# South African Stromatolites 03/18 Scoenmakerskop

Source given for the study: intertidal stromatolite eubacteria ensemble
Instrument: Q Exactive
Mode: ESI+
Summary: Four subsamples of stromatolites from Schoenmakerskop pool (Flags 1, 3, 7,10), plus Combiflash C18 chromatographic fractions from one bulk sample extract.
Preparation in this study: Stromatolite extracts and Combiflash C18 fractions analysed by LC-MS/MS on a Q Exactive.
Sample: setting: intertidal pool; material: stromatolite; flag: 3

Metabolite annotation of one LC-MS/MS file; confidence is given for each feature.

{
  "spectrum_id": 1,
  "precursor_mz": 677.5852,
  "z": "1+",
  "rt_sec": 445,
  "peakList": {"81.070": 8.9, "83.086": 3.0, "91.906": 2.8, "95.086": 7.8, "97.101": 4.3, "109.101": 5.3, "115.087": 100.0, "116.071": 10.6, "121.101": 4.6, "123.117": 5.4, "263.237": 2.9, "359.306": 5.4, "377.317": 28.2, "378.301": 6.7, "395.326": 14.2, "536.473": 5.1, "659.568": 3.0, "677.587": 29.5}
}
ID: C41H77N2O5+; most likely C41H76N2O5 as [M+H]+. No structure assigned.
Peak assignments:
81.070 C6H9+
95.086 C7H11+
97.101 C7H13+
109.101 C8H13+
115.087 C5H11N2O+
116.071 C5H10NO2+
121.101 C9H13+
123.117 C9H15+
359.306 C23H39N2O+
377.317 C23H41N2O2+
378.301 C23H40NO3+
395.326 C23H43N2O3+
677.587 C41H77N2O5+ (precursor)
Possible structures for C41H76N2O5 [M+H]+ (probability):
CCCCCCCCC=CCCCCCCCC(=O)OC(C=CCCCCCCCC)CCCCCCC(=O)NC(CCCN)C(=O)O: 0.06
CCCCCCCCC=CCCCCCCCC(=O)OC(CCCCCC=CCCCCCCCC)CC(=O)NC(CCCN)C(=O)O (in silico): 0.05
none of these: 0.89

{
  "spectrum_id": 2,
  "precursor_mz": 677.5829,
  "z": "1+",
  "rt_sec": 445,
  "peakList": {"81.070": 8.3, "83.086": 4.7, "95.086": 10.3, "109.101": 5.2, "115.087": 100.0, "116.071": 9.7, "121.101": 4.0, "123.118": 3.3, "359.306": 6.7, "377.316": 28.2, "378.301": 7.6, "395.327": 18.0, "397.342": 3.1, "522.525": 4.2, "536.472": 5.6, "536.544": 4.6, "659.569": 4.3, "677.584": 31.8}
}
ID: C41H77N2O5+; most likely C41H76N2O5 as [M+H]+. No structure assigned.
Peak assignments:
81.070 C6H9+
83.086 C6H11+
95.086 C7H11+
109.101 C8H13+
115.087 C5H11N2O+
116.071 C5H10NO2+
121.101 C9H13+
359.306 C23H39N2O+
377.316 C23H41N2O2+
378.301 C23H40NO3+
395.327 C23H43N2O3+
522.525 C34H68NO2+
536.544 C35H70NO2+
659.569 C41H75N2O4+ (H2O lost)
677.584 C41H77N2O5+ (precursor)
Possible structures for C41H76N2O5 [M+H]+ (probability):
CCCCCCCCC=CCCCCCCCC(=O)OC(C=CCCCCCCCC)CCCCCCC(=O)NC(CCCN)C(=O)O: 0.06
CCCCCCCCC=CCCCCCCCC(=O)OC(CCCCCC=CCCCCCCCC)CC(=O)NC(CCCN)C(=O)O (in silico): 0.05
none of these: 0.89

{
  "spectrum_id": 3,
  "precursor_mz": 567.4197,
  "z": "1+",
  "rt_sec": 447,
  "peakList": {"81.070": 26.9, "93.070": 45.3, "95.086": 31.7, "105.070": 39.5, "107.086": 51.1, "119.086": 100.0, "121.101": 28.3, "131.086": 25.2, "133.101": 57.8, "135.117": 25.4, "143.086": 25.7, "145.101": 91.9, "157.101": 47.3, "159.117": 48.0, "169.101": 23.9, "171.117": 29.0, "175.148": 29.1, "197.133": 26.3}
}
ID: C40H55O2+; most likely C40H54O2 as [M+H]+. No structure assigned. Class: Prenol lipids.
Peak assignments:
81.070 C6H9+
93.070 C7H9+
95.086 C7H11+
105.070 C8H9+
107.086 C8H11+
119.086 C9H11+
121.101 C9H13+
131.086 C10H11+
133.101 C10H13+
135.117 C10H15+
143.086 C11H11+
145.101 C11H13+
157.101 C12H13+
159.117 C12H15+
169.101 C13H13+
171.117 C13H15+
175.148 C13H19+
197.133 C15H17+

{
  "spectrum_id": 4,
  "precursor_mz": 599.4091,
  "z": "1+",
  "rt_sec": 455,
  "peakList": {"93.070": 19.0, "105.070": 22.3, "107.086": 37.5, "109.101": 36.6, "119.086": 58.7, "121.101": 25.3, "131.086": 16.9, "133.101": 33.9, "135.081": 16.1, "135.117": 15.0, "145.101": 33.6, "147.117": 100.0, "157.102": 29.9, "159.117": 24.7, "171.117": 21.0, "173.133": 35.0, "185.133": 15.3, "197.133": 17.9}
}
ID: Ion formula C40H55O4+; adduct and structure open.
Peak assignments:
93.070 C7H9+
105.070 C8H9+
107.086 C8H11+
109.101 C8H13+
119.086 C9H11+
121.101 C9H13+
131.086 C10H11+
133.101 C10H13+
135.081 C9H11O+
135.117 C10H15+
145.101 C11H13+
147.117 C11H15+
157.102 C12H13+
159.117 C12H15+
171.117 C13H15+
173.133 C13H17+
185.133 C14H17+
197.133 C15H17+

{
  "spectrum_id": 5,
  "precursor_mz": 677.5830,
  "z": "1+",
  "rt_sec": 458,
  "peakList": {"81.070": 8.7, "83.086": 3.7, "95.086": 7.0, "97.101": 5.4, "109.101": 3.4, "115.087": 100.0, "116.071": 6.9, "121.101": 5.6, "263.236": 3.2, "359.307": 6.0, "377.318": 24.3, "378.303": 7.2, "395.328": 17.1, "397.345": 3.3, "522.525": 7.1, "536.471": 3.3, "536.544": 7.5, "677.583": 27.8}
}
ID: C41H77N2O5+; most likely C41H76N2O5 as [M+H]+. No structure assigned.
Peak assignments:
81.070 C6H9+
95.086 C7H11+
97.101 C7H13+
115.087 C5H11N2O+
116.071 C5H10NO2+
121.101 C9H13+
359.307 C23H39N2O+
377.318 C23H41N2O2+
378.303 C23H40NO3+
395.328 C23H43N2O3+
522.525 C34H68NO2+
536.544 C35H70NO2+
677.583 C41H77N2O5+ (precursor)
Possible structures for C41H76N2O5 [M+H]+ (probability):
CCCCCCCCC=CCCCCCCCC(=O)OC(C=CCCCCCCCC)CCCCCCC(=O)NC(CCCN)C(=O)O: 0.06
CCCCCCCCC=CCCCCCCCC(=O)OC(CCCCCC=CCCCCCCCC)CC(=O)NC(CCCN)C(=O)O (in silico): 0.05
none of these: 0.89

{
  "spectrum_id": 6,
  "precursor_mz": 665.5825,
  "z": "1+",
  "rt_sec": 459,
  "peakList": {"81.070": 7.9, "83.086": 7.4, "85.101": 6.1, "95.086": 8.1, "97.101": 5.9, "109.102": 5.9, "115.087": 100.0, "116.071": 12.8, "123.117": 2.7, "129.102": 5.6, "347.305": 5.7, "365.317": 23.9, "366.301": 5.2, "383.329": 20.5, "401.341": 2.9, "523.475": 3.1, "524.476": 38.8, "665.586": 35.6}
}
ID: C40H77N2O5+; most likely C40H76N2O5 as [M+H]+. No structure assigned. Class: Carboxylic acids and derivatives.
Peak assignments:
81.070 C6H9+
83.086 C6H11+
85.101 C6H13+
95.086 C7H11+
97.101 C7H13+
109.102 C8H13+
115.087 C5H11N2O+
116.071 C5H10NO2+
129.102 C6H13N2O+
347.305 C22H39N2O+
365.317 C22H41N2O2+
366.301 C22H40NO3+
383.329 C22H43N2O3+
665.586 C40H77N2O5+ (precursor)
Possible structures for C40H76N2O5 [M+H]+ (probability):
CCCCCCCCC=CCCCCCCCC(=O)OC(CCCCCCCCCCCCCC)CC(=O)NC(CCCN)C(=O)O (in silico): 0.18
CCCCCCCCC=CCCCCCCCC(=O)OC(CCCCCCCC)CCCCCCCC(=O)NC(CCCN)C(=O)O: 0.09
none of these: 0.73

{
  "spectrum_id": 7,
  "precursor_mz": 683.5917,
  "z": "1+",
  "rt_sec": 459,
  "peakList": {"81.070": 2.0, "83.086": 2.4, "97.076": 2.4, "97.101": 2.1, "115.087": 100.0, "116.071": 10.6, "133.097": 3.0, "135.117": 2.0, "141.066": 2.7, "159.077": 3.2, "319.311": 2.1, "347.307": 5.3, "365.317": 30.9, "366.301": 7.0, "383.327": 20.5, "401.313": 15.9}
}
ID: C40H79N2O6+; most likely C40H78N2O6 as [M+H]+. No structure assigned.
Peak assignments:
115.087 C5H11N2O+
116.071 C5H10NO2+
347.307 C22H39N2O+
365.317 C22H41N2O2+
366.301 C22H40NO3+
383.327 C22H43N2O3+

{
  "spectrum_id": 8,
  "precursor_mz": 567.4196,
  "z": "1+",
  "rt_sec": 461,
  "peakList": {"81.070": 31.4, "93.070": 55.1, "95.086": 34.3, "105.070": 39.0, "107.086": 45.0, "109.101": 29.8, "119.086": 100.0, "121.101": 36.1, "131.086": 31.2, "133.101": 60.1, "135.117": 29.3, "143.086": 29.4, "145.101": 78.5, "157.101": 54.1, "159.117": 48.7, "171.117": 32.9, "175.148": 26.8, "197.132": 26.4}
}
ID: Ion formula C40H55O2+; adduct and structure open.
Peak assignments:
81.070 C6H9+
93.070 C7H9+
95.086 C7H11+
105.070 C8H9+
107.086 C8H11+
109.101 C8H13+
119.086 C9H11+
121.101 C9H13+
131.086 C10H11+
133.101 C10H13+
135.117 C10H15+
143.086 C11H11+
145.101 C11H13+
157.101 C12H13+
159.117 C12H15+
171.117 C13H15+
175.148 C13H19+
197.132 C15H17+

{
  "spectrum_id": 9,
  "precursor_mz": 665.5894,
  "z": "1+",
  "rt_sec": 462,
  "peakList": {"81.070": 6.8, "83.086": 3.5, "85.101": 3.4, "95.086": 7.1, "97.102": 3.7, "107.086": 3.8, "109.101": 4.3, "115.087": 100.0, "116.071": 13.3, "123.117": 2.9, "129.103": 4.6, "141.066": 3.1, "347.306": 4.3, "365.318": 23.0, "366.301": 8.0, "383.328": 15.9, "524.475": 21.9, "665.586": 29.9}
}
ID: C40H77N2O5+; most likely C40H76N2O5 as [M+H]+. No structure assigned. Class: Carboxylic acids and derivatives.
Peak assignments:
81.070 C6H9+
95.086 C7H11+
109.101 C8H13+
115.087 C5H11N2O+
116.071 C5H10NO2+
129.103 C6H13N2O+
347.306 C22H39N2O+
366.301 C22H40NO3+
383.328 C22H43N2O3+
665.586 C40H77N2O5+ (precursor)
Possible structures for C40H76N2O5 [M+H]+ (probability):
CCCCCCCCC=CCCCCCCCC(=O)OC(CCCCCCCCCCCCCC)CC(=O)NC(CCCN)C(=O)O (in silico): 0.18
CCCCCCCCC=CCCCCCCCC(=O)OC(CCCCCCCC)CCCCCCCC(=O)NC(CCCN)C(=O)O: 0.09
none of these: 0.73

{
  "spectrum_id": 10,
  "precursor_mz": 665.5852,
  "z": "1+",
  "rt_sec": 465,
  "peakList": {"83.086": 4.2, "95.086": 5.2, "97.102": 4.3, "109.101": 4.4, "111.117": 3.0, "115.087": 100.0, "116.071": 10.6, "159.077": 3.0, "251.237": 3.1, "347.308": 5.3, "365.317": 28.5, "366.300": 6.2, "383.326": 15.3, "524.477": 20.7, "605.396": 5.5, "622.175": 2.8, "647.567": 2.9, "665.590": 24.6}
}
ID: C40H77N2O5+; most likely C40H76N2O5 as [M+H]+. No structure assigned.
Peak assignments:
83.086 C6H11+
95.086 C7H11+
97.102 C7H13+
109.101 C8H13+
115.087 C5H11N2O+
116.071 C5H10NO2+
347.308 C22H39N2O+
365.317 C22H41N2O2+
366.300 C22H40NO3+
383.326 C22H43N2O3+
665.590 C40H77N2O5+ (precursor)
Possible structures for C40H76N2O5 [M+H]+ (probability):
CCCCCCCCC=CCCCCCCCC(=O)OC(CCCCCCCCCCCCCC)CC(=O)NC(CCCN)C(=O)O (in silico): 0.18
CCCCCCCCC=CCCCCCCCC(=O)OC(CCCCCCCC)CCCCCCCC(=O)NC(CCCN)C(=O)O: 0.09
none of these: 0.73

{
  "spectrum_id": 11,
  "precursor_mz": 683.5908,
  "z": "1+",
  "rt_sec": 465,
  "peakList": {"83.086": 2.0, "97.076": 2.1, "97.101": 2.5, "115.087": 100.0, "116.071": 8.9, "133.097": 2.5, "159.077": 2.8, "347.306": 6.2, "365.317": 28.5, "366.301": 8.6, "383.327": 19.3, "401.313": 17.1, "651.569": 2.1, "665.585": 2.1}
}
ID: C40H79N2O6+; most likely C40H78N2O6 as [M+H]+. No structure assigned.
Peak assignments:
115.087 C5H11N2O+
116.071 C5H10NO2+
347.306 C22H39N2O+
365.317 C22H41N2O2+
366.301 C22H40NO3+
383.327 C22H43N2O3+

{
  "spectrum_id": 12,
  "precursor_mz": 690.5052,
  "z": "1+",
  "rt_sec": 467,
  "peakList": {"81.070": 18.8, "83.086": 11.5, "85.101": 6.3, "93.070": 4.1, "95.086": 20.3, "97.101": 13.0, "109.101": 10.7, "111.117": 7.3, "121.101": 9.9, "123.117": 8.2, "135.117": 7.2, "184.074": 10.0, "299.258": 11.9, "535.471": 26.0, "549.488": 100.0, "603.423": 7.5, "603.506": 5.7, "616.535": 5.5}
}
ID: Ion formula C37H73NO8P+; adduct and structure open.
Peak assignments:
81.070 C6H9+
83.086 C6H11+
85.101 C6H13+
93.070 C7H9+
95.086 C7H11+
97.101 C7H13+
109.101 C8H13+
111.117 C8H15+
121.101 C9H13+
123.117 C9H15+
135.117 C10H15+
184.074 C5H15NO4P+
299.258 C18H35O3+
535.471 C34H63O4+
549.488 C35H65O4+

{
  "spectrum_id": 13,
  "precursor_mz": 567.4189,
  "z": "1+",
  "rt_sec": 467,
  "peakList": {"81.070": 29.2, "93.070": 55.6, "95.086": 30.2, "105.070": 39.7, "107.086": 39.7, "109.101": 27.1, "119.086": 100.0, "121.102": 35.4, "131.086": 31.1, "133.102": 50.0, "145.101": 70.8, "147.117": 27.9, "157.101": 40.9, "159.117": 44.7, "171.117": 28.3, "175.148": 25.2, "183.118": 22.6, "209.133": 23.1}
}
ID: Ion formula C40H55O2+; adduct and structure open.
Peak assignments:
81.070 C6H9+
93.070 C7H9+
95.086 C7H11+
105.070 C8H9+
107.086 C8H11+
109.101 C8H13+
119.086 C9H11+
121.102 C9H13+
131.086 C10H11+
133.102 C10H13+
145.101 C11H13+
147.117 C11H15+
157.101 C12H13+
159.117 C12H15+
171.117 C13H15+
175.148 C13H19+
183.118 C14H15+
209.133 C16H17+

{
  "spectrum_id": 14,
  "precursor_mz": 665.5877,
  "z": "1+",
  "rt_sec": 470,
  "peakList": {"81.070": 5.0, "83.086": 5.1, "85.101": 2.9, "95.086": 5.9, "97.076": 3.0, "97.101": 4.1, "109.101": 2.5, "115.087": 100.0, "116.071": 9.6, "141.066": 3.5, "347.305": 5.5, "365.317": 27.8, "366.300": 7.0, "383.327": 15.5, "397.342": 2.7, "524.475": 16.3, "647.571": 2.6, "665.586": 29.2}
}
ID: C40H77N2O5+; most likely C40H76N2O5 as [M+H]+. No structure assigned.
Peak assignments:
81.070 C6H9+
83.086 C6H11+
95.086 C7H11+
97.101 C7H13+
115.087 C5H11N2O+
116.071 C5H10NO2+
347.305 C22H39N2O+
365.317 C22H41N2O2+
366.300 C22H40NO3+
383.327 C22H43N2O3+
665.586 C40H77N2O5+ (precursor)
Possible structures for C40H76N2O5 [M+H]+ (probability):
CCCCCCCCC=CCCCCCCCC(=O)OC(CCCCCCCCCCCCCC)CC(=O)NC(CCCN)C(=O)O (in silico): 0.18
CCCCCCCCC=CCCCCCCCC(=O)OC(CCCCCCCC)CCCCCCCC(=O)NC(CCCN)C(=O)O: 0.09
none of these: 0.73

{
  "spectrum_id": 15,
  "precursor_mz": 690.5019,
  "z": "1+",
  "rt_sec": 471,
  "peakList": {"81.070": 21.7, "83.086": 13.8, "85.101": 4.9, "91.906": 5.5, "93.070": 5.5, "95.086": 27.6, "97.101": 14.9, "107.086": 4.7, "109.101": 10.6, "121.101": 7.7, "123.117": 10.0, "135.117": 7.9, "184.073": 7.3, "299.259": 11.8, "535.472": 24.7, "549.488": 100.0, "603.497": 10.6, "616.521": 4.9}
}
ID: Ion formula C37H73NO8P+; adduct and structure open.
Peak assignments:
81.070 C6H9+
83.086 C6H11+
85.101 C6H13+
93.070 C7H9+
95.086 C7H11+
97.101 C7H13+
107.086 C8H11+
109.101 C8H13+
121.101 C9H13+
123.117 C9H15+
135.117 C10H15+
184.073 C5H15NO4P+
299.259 C18H35O3+
535.472 C34H63O4+
549.488 C35H65O4+

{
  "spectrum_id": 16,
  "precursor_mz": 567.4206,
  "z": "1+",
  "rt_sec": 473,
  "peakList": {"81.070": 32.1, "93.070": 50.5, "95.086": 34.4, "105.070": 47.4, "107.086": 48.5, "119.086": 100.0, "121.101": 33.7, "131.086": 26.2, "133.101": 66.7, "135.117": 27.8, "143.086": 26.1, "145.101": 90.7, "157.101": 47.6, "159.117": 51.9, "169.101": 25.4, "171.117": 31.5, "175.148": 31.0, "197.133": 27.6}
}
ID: Ion formula C40H55O2+; adduct and structure open.
Peak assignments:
81.070 C6H9+
93.070 C7H9+
95.086 C7H11+
105.070 C8H9+
107.086 C8H11+
119.086 C9H11+
121.101 C9H13+
131.086 C10H11+
133.101 C10H13+
135.117 C10H15+
143.086 C11H11+
145.101 C11H13+
157.101 C12H13+
159.117 C12H15+
169.101 C13H13+
171.117 C13H15+
175.148 C13H19+
197.133 C15H17+

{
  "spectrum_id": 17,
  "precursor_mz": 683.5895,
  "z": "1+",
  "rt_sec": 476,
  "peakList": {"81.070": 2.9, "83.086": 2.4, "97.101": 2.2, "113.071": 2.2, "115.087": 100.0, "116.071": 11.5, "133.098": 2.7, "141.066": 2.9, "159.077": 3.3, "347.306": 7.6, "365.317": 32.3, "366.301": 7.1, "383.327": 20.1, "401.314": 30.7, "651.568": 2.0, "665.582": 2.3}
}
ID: C40H79N2O6+; most likely C40H78N2O6 as [M+H]+. No structure assigned. Class: Carboxylic acids and derivatives.
Peak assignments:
115.087 C5H11N2O+
116.071 C5H10NO2+
347.306 C22H39N2O+
365.317 C22H41N2O2+
366.301 C22H40NO3+
383.327 C22H43N2O3+

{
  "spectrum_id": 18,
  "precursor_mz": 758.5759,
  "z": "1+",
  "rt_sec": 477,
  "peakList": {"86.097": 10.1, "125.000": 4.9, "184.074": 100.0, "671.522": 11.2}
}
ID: [M+H]+ of PC 34:2, C42H80NO8P.
Peak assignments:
86.097 C5H12N+
125.000 C2H6O4P+
184.074 C5H15NO4P+

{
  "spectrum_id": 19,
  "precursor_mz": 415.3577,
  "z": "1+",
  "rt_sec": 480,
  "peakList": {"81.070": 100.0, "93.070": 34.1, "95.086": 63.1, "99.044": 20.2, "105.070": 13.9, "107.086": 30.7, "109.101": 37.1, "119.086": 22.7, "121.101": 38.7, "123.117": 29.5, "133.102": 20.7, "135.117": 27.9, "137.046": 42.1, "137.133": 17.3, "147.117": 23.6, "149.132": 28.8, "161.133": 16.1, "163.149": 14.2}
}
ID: Ion formula C28H47O2+; adduct and structure open.
Peak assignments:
81.070 C6H9+
93.070 C7H9+
95.086 C7H11+
99.044 C5H7O2+
105.070 C8H9+
107.086 C8H11+
109.101 C8H13+
119.086 C9H11+
121.101 C9H13+
123.117 C9H15+
133.102 C10H13+
135.117 C10H15+
137.133 C10H17+
147.117 C11H15+
149.132 C11H17+
161.133 C12H17+
163.149 C12H19+

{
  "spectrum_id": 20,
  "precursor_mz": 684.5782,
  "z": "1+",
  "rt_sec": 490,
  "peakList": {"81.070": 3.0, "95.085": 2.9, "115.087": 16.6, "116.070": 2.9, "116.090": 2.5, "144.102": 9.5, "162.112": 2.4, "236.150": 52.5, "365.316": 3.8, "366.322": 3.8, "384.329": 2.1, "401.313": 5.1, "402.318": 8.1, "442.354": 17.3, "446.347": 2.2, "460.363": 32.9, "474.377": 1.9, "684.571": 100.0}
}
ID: DGTS 30:0, C40H77NO7, [M+H]+; DGTS or DGTA betaine lipid by its class-specific fragments. Only the total of carbons and double bonds is known.
Peak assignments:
81.070 C6H9+
95.085 C7H11+
116.070 C5H10NO2+
144.102 C7H14NO2+
162.112 C7H16NO3+
236.150 C10H22NO5+
442.354 C25H48NO5+
446.347 C24H48NO6+
460.363 C25H50NO6+
684.571 C40H78NO7+ (precursor)

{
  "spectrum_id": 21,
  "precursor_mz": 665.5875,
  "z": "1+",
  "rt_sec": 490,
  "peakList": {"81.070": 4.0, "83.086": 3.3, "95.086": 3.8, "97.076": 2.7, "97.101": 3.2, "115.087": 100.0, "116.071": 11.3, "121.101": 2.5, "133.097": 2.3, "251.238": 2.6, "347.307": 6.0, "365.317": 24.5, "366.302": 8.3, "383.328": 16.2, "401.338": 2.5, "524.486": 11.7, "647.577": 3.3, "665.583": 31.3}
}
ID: C40H77N2O5+; most likely C40H76N2O5 as [M+H]+. No structure assigned.
Peak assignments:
81.070 C6H9+
115.087 C5H11N2O+
116.071 C5H10NO2+
347.307 C22H39N2O+
365.317 C22H41N2O2+
366.302 C22H40NO3+
383.328 C22H43N2O3+
665.583 C40H77N2O5+ (precursor)
Possible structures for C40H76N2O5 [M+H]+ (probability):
CCCCCCCCC=CCCCCCCCC(=O)OC(CCCCCCCCCCCCCC)CC(=O)NC(CCCN)C(=O)O (in silico): 0.18
CCCCCCCCC=CCCCCCCCC(=O)OC(CCCCCCCC)CCCCCCCC(=O)NC(CCCN)C(=O)O: 0.09
none of these: 0.73

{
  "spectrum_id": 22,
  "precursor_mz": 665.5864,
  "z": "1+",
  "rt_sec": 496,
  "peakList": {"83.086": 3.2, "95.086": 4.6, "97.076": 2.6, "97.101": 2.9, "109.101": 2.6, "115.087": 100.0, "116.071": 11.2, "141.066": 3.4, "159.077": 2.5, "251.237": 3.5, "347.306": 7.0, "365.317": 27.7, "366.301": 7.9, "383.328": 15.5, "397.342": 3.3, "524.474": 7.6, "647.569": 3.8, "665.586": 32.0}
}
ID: C40H77N2O5+; most likely C40H76N2O5 as [M+H]+. No structure assigned.
Peak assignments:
95.086 C7H11+
115.087 C5H11N2O+
116.071 C5H10NO2+
347.306 C22H39N2O+
365.317 C22H41N2O2+
366.301 C22H40NO3+
383.328 C22H43N2O3+
665.586 C40H77N2O5+ (precursor)
Possible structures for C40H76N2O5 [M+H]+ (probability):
CCCCCCCCC=CCCCCCCCC(=O)OC(CCCCCCCCCCCCCC)CC(=O)NC(CCCN)C(=O)O (in silico): 0.18
CCCCCCCCC=CCCCCCCCC(=O)OC(CCCCCCCC)CCCCCCCC(=O)NC(CCCN)C(=O)O: 0.09
none of these: 0.73

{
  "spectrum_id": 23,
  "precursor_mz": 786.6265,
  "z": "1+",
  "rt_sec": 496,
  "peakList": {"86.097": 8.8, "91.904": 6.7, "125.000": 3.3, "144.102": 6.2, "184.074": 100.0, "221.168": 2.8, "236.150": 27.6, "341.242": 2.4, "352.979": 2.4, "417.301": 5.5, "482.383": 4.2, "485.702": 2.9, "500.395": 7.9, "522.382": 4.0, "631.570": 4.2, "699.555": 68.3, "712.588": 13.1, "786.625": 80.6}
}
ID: DGTS 38:5, C48H83NO7, [M+H]+; DGTS or DGTA betaine lipid by its class-specific fragments. Only the total of carbons and double bonds is known.
Peak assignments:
144.102 C7H14NO2+
236.150 C10H22NO5+
417.301 C26H41O4+
482.383 C28H52NO5+
500.395 C28H54NO6+
699.555 C44H75O6+ (C4H9NO lost)
712.588 C45H78NO5+ (C3H6O2 lost)
786.625 C48H84NO7+ (precursor)

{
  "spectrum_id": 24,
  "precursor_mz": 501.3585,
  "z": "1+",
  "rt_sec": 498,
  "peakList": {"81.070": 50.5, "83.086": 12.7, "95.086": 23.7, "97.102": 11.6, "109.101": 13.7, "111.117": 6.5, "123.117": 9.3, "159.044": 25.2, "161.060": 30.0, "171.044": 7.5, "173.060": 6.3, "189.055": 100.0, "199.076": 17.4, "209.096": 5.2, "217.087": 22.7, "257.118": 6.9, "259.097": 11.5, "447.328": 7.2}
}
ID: Ion formula C31H49O5+; adduct and structure open.
Peak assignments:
81.070 C6H9+
83.086 C6H11+
95.086 C7H11+
97.102 C7H13+
109.101 C8H13+
111.117 C8H15+
123.117 C9H15+
159.044 C10H7O2+
161.060 C10H9O2+
171.044 C11H7O2+
173.060 C11H9O2+
189.055 C11H9O3+
199.076 C13H11O2+
209.096 C15H13O+
217.087 C13H13O3+
257.118 C16H17O3+
259.097 C15H15O4+
447.328 C31H43O2+ (3 H2O lost)

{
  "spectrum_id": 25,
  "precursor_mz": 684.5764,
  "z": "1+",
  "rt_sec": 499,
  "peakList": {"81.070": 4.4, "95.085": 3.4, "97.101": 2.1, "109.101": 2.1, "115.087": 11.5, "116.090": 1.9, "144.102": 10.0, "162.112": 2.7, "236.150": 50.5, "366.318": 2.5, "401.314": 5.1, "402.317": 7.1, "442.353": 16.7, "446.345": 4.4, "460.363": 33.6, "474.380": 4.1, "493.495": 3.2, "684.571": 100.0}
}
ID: Fragments are those of a DGTS or DGTA betaine lipid. Mass fits DGTS 30:0, C40H77NO7, as [M+H]+. Only the total of carbons and double bonds is known.
Peak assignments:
81.070 C6H9+
95.085 C7H11+
97.101 C7H13+
109.101 C8H13+
144.102 C7H14NO2+
162.112 C7H16NO3+
236.150 C10H22NO5+
366.318 C26H40N+
442.353 C25H48NO5+
446.345 C24H48NO6+
460.363 C25H50NO6+
474.380 C26H52NO6+
684.571 C40H78NO7+ (precursor)

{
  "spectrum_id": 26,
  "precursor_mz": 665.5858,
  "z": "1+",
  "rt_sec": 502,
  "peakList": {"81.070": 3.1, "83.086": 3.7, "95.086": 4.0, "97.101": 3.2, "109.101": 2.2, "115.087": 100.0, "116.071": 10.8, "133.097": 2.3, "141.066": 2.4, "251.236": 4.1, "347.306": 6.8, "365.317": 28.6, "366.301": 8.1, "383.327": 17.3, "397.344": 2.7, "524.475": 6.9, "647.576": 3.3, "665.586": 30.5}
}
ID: C40H77N2O5+; most likely C40H76N2O5 as [M+H]+. No structure assigned.
Peak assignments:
95.086 C7H11+
115.087 C5H11N2O+
116.071 C5H10NO2+
251.236 C17H31O+
347.306 C22H39N2O+
365.317 C22H41N2O2+
366.301 C22H40NO3+
383.327 C22H43N2O3+
665.586 C40H77N2O5+ (precursor)
Possible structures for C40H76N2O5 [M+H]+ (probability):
CCCCCCCCC=CCCCCCCCC(=O)OC(CCCCCCCCCCCCCC)CC(=O)NC(CCCN)C(=O)O (in silico): 0.18
CCCCCCCCC=CCCCCCCCC(=O)OC(CCCCCCCC)CCCCCCCC(=O)NC(CCCN)C(=O)O: 0.09
none of these: 0.73

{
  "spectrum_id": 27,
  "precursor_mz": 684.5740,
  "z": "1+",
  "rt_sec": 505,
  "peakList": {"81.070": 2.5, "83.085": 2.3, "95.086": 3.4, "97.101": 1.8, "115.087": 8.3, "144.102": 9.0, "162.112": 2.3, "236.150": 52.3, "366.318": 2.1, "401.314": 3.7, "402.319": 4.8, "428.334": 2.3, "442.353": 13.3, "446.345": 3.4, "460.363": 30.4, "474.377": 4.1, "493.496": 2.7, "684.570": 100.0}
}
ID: Level 3: DGTS 30:0 | C40H77NO7 | [M+H]+. Only the total of carbons and double bonds is known.
Peak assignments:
81.070 C6H9+
83.085 C6H11+
95.086 C7H11+
144.102 C7H14NO2+
162.112 C7H16NO3+
236.150 C10H22NO5+
366.318 C26H40N+
442.353 C25H48NO5+
460.363 C25H50NO6+
474.377 C26H52NO6+
493.496 C33H65O2+
684.570 C40H78NO7+ (precursor)

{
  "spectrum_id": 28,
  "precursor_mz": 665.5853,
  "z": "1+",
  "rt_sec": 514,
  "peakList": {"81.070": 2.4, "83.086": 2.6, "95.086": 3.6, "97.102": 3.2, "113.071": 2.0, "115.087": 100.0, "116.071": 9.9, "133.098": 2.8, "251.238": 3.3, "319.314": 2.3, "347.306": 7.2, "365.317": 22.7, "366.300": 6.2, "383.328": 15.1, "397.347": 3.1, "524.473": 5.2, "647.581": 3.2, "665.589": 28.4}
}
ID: C40H77N2O5+; most likely C40H76N2O5 as [M+H]+. No structure assigned.
Peak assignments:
115.087 C5H11N2O+
116.071 C5H10NO2+
347.306 C22H39N2O+
365.317 C22H41N2O2+
366.300 C22H40NO3+
383.328 C22H43N2O3+
665.589 C40H77N2O5+ (precursor)
Possible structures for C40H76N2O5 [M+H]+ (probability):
CCCCCCCCC=CCCCCCCCC(=O)OC(CCCCCCCCCCCCCC)CC(=O)NC(CCCN)C(=O)O (in silico): 0.18
CCCCCCCCC=CCCCCCCCC(=O)OC(CCCCCCCC)CCCCCCCC(=O)NC(CCCN)C(=O)O: 0.09
none of these: 0.73

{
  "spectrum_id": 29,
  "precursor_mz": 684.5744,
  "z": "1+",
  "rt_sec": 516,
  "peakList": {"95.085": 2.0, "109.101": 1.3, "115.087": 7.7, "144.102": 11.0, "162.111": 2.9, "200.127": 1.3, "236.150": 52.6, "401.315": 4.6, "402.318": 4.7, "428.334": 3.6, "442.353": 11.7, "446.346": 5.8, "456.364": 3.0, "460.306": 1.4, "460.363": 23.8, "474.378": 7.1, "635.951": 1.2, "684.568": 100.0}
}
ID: Fragments are those of a DGTS or DGTA betaine lipid. Mass fits DGTS 30:0, C40H77NO7, as [M+H]+. Only the total of carbons and double bonds is known.
Peak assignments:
144.102 C7H14NO2+
236.150 C10H22NO5+
442.353 C25H48NO5+
446.346 C24H48NO6+
460.363 C25H50NO6+
474.378 C26H52NO6+
